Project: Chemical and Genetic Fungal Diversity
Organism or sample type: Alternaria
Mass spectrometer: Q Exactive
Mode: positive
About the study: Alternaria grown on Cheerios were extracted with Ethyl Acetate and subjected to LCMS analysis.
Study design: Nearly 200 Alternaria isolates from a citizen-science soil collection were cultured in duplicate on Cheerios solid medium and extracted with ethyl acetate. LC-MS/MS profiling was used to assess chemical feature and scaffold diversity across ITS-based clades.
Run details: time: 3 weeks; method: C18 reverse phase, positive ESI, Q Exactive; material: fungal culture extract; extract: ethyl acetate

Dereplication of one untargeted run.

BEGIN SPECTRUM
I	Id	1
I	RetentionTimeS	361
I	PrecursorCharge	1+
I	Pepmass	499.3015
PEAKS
picco 221.0779 int. 181 [C10H14NaO4+]
picco 222.0842 int. 22
picco 467.2755 int. 999 [C27H40NaO5+ (loss of CH4O)]
picco 468.2789 int. 143
picco 499.3027 int. 633 [C28H44NaO6+ precursor]
END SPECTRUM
C28H44NaO6+; most likely C28H44O6 as [M+Na]+. No structure assigned.

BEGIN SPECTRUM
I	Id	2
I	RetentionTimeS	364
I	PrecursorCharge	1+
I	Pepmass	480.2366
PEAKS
picco 71.0491 int. 152 [C4H7O+]
picco 81.0697 int. 100 [C6H9+]
picco 91.0540 int. 218 [C7H7+]
picco 99.0439 int. 53 [C5H7O2+]
picco 105.0697 int. 65 [C8H9+]
picco 107.0854 int. 47 [C8H11+]
picco 109.0646 int. 999 [C7H9O+]
picco 119.0853 int. 59 [C9H11+]
picco 120.0805 int. 201 [C8H10N+]
picco 133.1010 int. 111 [C10H13+]
picco 135.0801 int. 74 [C9H11O+]
picco 143.0853 int. 63 [C11H11+]
picco 149.0957 int. 48 [C10H13O+]
picco 155.0699 int. 63 [C8H11O3+]
picco 161.0957 int. 149 [C11H13O+]
picco 171.1164 int. 63 [C13H15+]
picco 172.0753 int. 60 [C11H10NO+]
picco 173.1322 int. 94 [C13H17+]
picco 186.1272 int. 82 [C13H16N+]
picco 226.1222 int. 49 [C15H16NO+]
picco 240.1376 int. 46 [C16H18NO+]
picco 252.1376 int. 50 [C17H18NO+]
picco 258.1483 int. 206 [C16H20NO2+]
picco 310.1797 int. 58 [C20H24NO2+]
picco 320.1998 int. 57 [C22H26NO+]
picco 338.2107 int. 92 [C22H28NO2+]
picco 438.2606 int. 118
picco 439.2652 int. 55
END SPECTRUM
Composition C28H34NO6+; not identified further.
Ranked candidates: CC1CC=CC2C3OC3(C)C(C)C3C(Cc4ccccc4)NC(=O)C23OC(=O)OCCC(C)(O)C1=O as [M+H-H2O]+ (0.10); CC1C=COC(=O)OC23C(O)=NC(Cc4ccccc4)C2C(C)C2(C)OC2C3C=CCC(C)C1=O as [M+H]+ (0.07); other (0.83)

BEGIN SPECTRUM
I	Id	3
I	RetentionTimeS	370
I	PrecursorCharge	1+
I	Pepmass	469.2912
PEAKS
picco 59.0493 int. 19 [C3H7O+]
picco 81.0699 int. 19 [C6H9+]
picco 85.0646 int. 14 [C5H9O+]
picco 93.0697 int. 12 [C7H9+]
picco 95.0853 int. 21 [C7H11+]
picco 97.0647 int. 16 [C6H9O+]
picco 107.0852 int. 16 [C8H11+]
picco 109.0645 int. 13 [C7H9O+]
picco 109.1013 int. 11 [C8H13+]
picco 119.0854 int. 12 [C9H11+]
picco 121.1012 int. 10 [C9H13+]
picco 123.0802 int. 9 [C8H11O+]
picco 133.1010 int. 10 [C10H13+]
picco 137.0958 int. 9 [C9H13O+]
picco 161.0955 int. 9 [C11H13O+]
picco 161.1322 int. 9 [C12H17+]
picco 236.0885 int. 14
picco 267.1735 int. 14 [C19H23O+]
picco 269.1896 int. 11 [C19H25O+]
picco 391.2607 int. 12 [C25H36NaO2+ (loss of C2H6O3)]
picco 409.2729 int. 42 [C27H37O3+ (loss of H5NaO2)]
picco 427.2830 int. 108 [C27H39O4+ (loss of H3NaO)]
picco 428.2027 int. 16
picco 428.2870 int. 46
picco 429.2980 int. 34
picco 450.2602 int. 49
picco 451.2675 int. 37
picco 469.2910 int. 999 [C27H42NaO5+ precursor]
END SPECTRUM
C27H42NaO5+; most likely C27H42O5 as [M+Na]+. No structure assigned.
